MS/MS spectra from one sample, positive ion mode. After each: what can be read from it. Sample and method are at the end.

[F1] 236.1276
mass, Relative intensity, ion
103.055, 15, C8H7+
105.073, 4, 
118.067, 14, 
119.073, 100, 
120.081, 14, C8H10N+
131.054, 3, 
131.086, 6, C10H11+
137.108, 17, 
144.081, 4, 
145.100, 4, 
156.083, 3, 
157.087, 8, C8H13O3+
172.112, 20, C12H14N+
173.115, 3, 
190.122, 73, C12H16NO+
191.125, 16, 
Assignment: C13H18NO3+; most likely C13H17NO3 as [M+H]+. No structure assigned. Class: Carboxylic acids and derivatives. Estimated probability 0.91. It comes off at 65 s.
Possible structures for C13H17NO3 [M+H]+ (probability): CC(=O)C(C)NC(Cc1ccccc1)C(=O)O (in silico) (0.19); none of these (0.81)

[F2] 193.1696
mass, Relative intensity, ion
96.081, 4, C6H10N+
135.044, 11, 
137.108, 100, C8H13N2+
138.113, 10, 
193.168, 11, precursor
Assignment: The ion is C12H21N2+. Estimated probability 0.99. It comes off at 72 s.

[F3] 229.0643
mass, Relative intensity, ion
98.056, 4, 
108.044, 14, C6H6NO+
125.070, 17, C6H9N2O+
131.058, 3, 
158.028, 25, C6H8NO2S+
172.008, 5, C6H6NO3S+
181.099, 12, C9H13N2O2+
186.058, 7, C8H12NO2S+
187.060, 3, 
212.039, 100, C9H10NO3S+
213.038, 12, 
214.032, 5, 
215.110, 4, 
229.062, 7, precursor
Assignment: C9H13N2O3S+; most likely C9H12N2O3S as [M+H]+. No structure assigned. Estimated probability 0.90. It comes off at 118 s.

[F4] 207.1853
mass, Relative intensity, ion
120.081, 12, C8H10N+
137.108, 100, C8H13N2+
138.111, 12, 
207.186, 23, precursor
Assignment: C13H23N2+; most likely C13H22N2 as [M+H]+. No structure assigned. Estimated probability 0.98. It comes off at 150 s.

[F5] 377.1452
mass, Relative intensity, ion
97.078, 3, 
172.088, 15, C10H10N3+
198.065, 3, 
200.080, 8, 
216.076, 12, C11H10N3O2+
217.081, 4, 
243.087, 100, 
244.090, 13, 
359.136, 5, C17H19N4O5+
377.142, 22, 
Assignment: C17H20N4O6, seen as [M+H]+; assigned to Riboflavin, Cc1cc2nc3c(=O)[nH]c(=O)nc-3n(CC(O)C(O)C(O)CO)c2cc1C. Class: Pteridines and derivatives. Estimated probability 0.92. It comes off at 161 s.
Possible structures for C17H20N4O6 [M+H]+ (probability): Riboflavin, Cc1cc2nc3c(=O)[nH]c(=O)nc-3n(CC(O)C(O)C(O)CO)c2cc1C (0.92); none of these (0.08)

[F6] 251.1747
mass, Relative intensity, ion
122.097, 2, 
135.093, 3, C8H11N2+
136.100, 53, 
137.107, 30, C8H13N2+
138.110, 4, 
139.121, 2, 
148.100, 7, 
149.091, 2, 
149.112, 3, 
153.079, 5, 
154.091, 2, 
163.125, 4, C10H15N2+
164.123, 2, 
205.170, 26, C13H21N2+
206.172, 3, 
251.175, 100, precursor
Assignment: C14H23N2O2+; most likely C14H22N2O2 as [M+H]+. No structure assigned. Class: Carboxylic acids and derivatives. Estimated probability 0.96. It comes off at 202 s.

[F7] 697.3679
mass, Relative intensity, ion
141.105, 9, 
169.098, 29, C8H13N2O2+
186.087, 6, C7H12N3O3+
200.139, 8, C9H18N3O2+
229.155, 4, C11H21N2O3+
283.139, 100, 
284.141, 18, 
302.149, 40, 
303.147, 6, 
368.229, 19, 
369.227, 5, 
379.201, 5, 
396.225, 15, 
415.235, 4, 
465.282, 8, 
493.279, 4, 
679.514, 4, 
697.369, 3, precursor
Assignment: C34H49N8O8+; most likely C34H48N8O8 as [M+H]+. No structure assigned. Class: Polypeptides. Estimated probability 0.97. It comes off at 209 s.
Possible structures for C34H48N8O8 [M+H]+ (probability): CCC(C)C(NC(=O)C(CC(N)=O)NC(=O)C(C)NC(=O)C1CCCN1)C(=O)N1CCCC1C(=O)NC(Cc1c[nH]c2ccccc12)C(=O)O (in silico) (0.17); none of these (0.83)

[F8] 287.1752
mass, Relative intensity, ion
96.080, 7, C6H10N+
97.076, 6, C5H9N2+
100.077, 9, C5H10NO+
103.056, 14, C8H7+
105.073, 6, 
107.051, 15, 
109.079, 7, 
117.066, 5, C4H9N2O2+
121.079, 7, 
122.094, 43, 
123.093, 100, C7H11N2+
124.099, 22, 
130.068, 6, 
135.093, 11, C8H11N2+
137.106, 40, 
138.115, 51, 
139.123, 35, C8H15N2+
141.089, 15, 
146.082, 9, 
146.101, 6, 
151.121, 6, 
152.131, 5, 
168.088, 15, 
169.091, 10, 
185.122, 5, 
187.123, 8, C12H15N2+
188.075, 5, 
195.110, 5, 
196.122, 10, 
226.162, 6, 
242.175, 7, 
259.144, 9, C15H19N2O2+
270.152, 5, 
272.154, 5, 
273.153, 6, 
287.176, 61, precursor
Assignment: C17H23N2O2+; most likely C17H22N2O2 as [M+H]+. No structure assigned. Class: Carboxylic acids and derivatives. Estimated probability 0.92. It comes off at 221 s.

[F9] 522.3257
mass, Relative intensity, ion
106.007, 4, 
106.051, 100, C3H8NO3+
107.056, 7, 
109.031, 4, 
120.064, 15, 
125.092, 4, 
135.116, 6, C10H15+
149.136, 8, 
151.146, 3, 
156.135, 4, 
163.154, 9, 
169.074, 3, 
198.103, 4, 
219.092, 4, 
219.209, 6, 
220.218, 6, 
222.955, 4, 
232.133, 4, C14H18NO2+
233.088, 3, 
237.183, 3, 
237.228, 6, 
242.165, 4, 
296.258, 9, C18H34NO2+
316.162, 4, C11H26NO9+
324.177, 5, 
324.253, 17, C19H34NO3+
327.100, 4, 
338.248, 4, 
342.264, 20, C19H36NO4+
343.271, 7, 
345.240, 4, 
374.783, 4, 
384.203, 4, 
433.370, 3, 
450.130, 5, 
467.091, 4, 
Assignment: The ion is C25H48NO10+. Estimated probability 0.91. It comes off at 263 s.

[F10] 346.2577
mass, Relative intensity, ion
97.101, 4, 
102.056, 51, C4H8NO2+
103.061, 5, 
109.102, 5, C8H13+
120.067, 100, C4H10NO3+
121.065, 7, C8H9O+
121.101, 16, C9H13+
122.071, 6, 
135.115, 13, 
149.137, 5, 
176.156, 3, 
191.178, 9, 
192.176, 4, 
209.191, 5, C14H25O+
228.143, 4, 
264.233, 5, C17H30NO+
310.236, 11, C18H32NO3+
Assignment: C18H36NO5+; most likely C18H35NO5 as [M+H]+. No structure assigned. Class: Carboxylic acids and derivatives. Estimated probability 0.95. It comes off at 274 s.

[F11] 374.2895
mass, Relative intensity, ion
95.076, 3, 
97.067, 4, 
97.106, 5, 
102.056, 38, C4H8NO2+
106.078, 3, 
107.085, 7, C8H11+
109.102, 9, C8H13+
110.106, 3, 
120.067, 100, C4H10NO3+
121.065, 3, 
121.105, 12, 
131.010, 3, 
134.087, 3, 
135.118, 4, 
139.109, 5, 
181.143, 4, 
206.971, 3, 
209.079, 3, 
219.208, 3, 
244.926, 3, 
245.932, 3, 
247.937, 4, 
275.231, 3, 
283.152, 3, 
292.261, 5, 
309.146, 3, 
317.151, 3, 
338.268, 12, C20H36NO3+
339.278, 5, 
353.956, 3, 
356.284, 4, 
Assignment: C20H40NO5+; most likely C20H39NO5 as [M+H]+. No structure assigned. Class: Carboxylic acids and derivatives. Estimated probability 0.94. It comes off at 306 s.

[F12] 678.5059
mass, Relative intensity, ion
107.087, 5, C8H11+
114.091, 9, C6H12NO+
124.934, 5, 
125.127, 5, 
137.133, 5, C10H17+
139.108, 6, 
146.103, 5, 
152.071, 5, C8H10NO2+
164.080, 5, 
187.978, 6, 
207.222, 4, 
225.224, 7, 
226.223, 7, 
237.118, 5, 
239.232, 7, 
268.262, 10, 
282.285, 8, 
284.801, 5, 
285.816, 5, 
299.259, 7, C18H35O3+
313.275, 5, C19H37O3+
338.330, 5, 
341.274, 5, 
437.836, 5, 
523.451, 5, C29H64O5P+
537.490, 100, C34H65O4+
538.494, 38, 
539.503, 10, C34H67O4+
Assignment: PE 31:0, C36H72NO8P, [M+H]+; phosphatidylethanolamine by its class-specific fragments. Sum composition; the individual chains are not resolved. It comes off at 513 s.

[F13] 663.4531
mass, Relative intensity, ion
307.112, 4, 
383.139, 10, C22H24O4P+
439.205, 37, C26H32O4P+
440.211, 9, 
495.266, 100, C30H40O4P+
496.267, 38, 
497.271, 7, 
551.329, 46, C34H48O4P+
552.333, 12, 
553.327, 5, 
607.387, 16, C38H56O4P+
608.394, 9, 
663.450, 10, precursor
Assignment: Tris(2,4-di-tert-butylphenyl)phosphate, C42H63O4P, [M+H]+, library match (level 2). SMILES CC(C)(C)c1ccc(OP(=O)(Oc2ccc(C(C)(C)C)cc2C(C)(C)C)Oc2ccc(C(C)(C)C)cc2C(C)(C)C)c(C(C)(C)C)c1. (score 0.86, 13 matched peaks). It comes off at 614 s.

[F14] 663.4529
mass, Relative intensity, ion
383.140, 8, C22H24O4P+
439.203, 40, C26H32O4P+
440.206, 10, 
495.264, 100, C30H40O4P+
496.266, 29, 
497.271, 5, 
551.327, 46, C34H48O4P+
552.330, 18, 
553.329, 4, 
607.390, 18, C38H56O4P+
608.396, 8, 
663.452, 5, precursor
Assignment: [M+H]+, C42H63O4P, CC(C)(C)c1ccc(OP(=O)(Oc2ccc(C(C)(C)C)cc2C(C)(C)C)Oc2ccc(C(C)(C)C)cc2C(C)(C)C)c(C(C)(C)C)c1, Tris(2,4-di-tert-butylphenyl)phosphate [level 2]. Compound class: Organic phosphoric acids and derivatives. It comes off at 617 s.

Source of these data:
Source: Bacillus subtilis
Acquired on: maXis
Strain: EA-CB0015
Genotype: morphotype S
Title: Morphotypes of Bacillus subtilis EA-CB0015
